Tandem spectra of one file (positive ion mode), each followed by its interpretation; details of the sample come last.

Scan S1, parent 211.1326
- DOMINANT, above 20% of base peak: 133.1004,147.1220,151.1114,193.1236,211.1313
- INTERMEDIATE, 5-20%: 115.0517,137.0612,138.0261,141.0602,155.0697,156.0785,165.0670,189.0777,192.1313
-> The ion is C12H19O3+. Estimated probability 1.00. RT 2.3 min.
Structure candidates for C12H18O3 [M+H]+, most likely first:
  0.22 Jasmonic acid, CCC=CCC1C(=O)CCC1CC(=O)O
  0.78 something else
Peak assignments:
  133.1004: C10H13+
  151.1114: C10H15O+
  155.0697: C8H11O3+
  193.1236: C12H17O2+
  211.1313: precursor

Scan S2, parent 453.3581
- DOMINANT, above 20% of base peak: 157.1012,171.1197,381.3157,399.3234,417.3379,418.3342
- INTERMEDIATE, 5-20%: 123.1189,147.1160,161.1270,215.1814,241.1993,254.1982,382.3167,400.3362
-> The ion is C27H49O5+. Likely class: Steroids and steroid derivatives. Estimated probability 1.00. RT 4.6 min.
Peak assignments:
  147.1160: C11H15+
  157.1012: C12H13+
  381.3157: C27H41O+
  399.3234: C27H43O2+
  417.3379: C27H45O3+

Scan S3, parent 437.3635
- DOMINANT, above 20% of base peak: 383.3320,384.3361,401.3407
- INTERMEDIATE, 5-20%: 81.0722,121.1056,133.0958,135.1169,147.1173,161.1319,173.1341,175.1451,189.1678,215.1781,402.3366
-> Ion C27H49O4+, likely [M+H]+ of C27H48O4; structure open. Likely class: Steroids and steroid derivatives. Estimated probability 0.98. RT 5.2 min.
Peak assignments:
  135.1169: C10H15+
  147.1173: C11H15+
  161.1319: C12H17+
  215.1781: C16H23+
  383.3320: C27H43O+
  401.3407: C27H45O2+

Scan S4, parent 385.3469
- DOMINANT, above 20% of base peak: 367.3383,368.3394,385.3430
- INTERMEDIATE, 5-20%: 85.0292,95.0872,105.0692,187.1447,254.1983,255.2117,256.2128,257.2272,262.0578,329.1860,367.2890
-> The ion is C27H45O+. Likely class: Steroids and steroid derivatives. Estimated probability 1.00. RT 6.2 min.
Peak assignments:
  105.0692: C8H9+
  255.2117: C19H27+
  257.2272: C19H29+
  367.3383: C27H43+
  385.3430: precursor

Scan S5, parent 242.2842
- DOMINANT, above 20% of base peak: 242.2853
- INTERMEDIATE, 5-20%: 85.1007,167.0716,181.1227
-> The ion is C16H36N+. Likely class: Organonitrogen compounds. Estimated probability 1.00. RT 6.7 min.
Peak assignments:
  85.1007: C6H13+
  242.2853: precursor

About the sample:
Source: Homo sapiens
Acquired on: impact
Run details: time: day 6; material: feces; clinical group: healthy; method: C18 reverse phase, ESI positive, Maxis Impact HD; extract: ethanol-water (9:1)
Study: Malawi Legume Study
Keywords: Stool, metabolomics
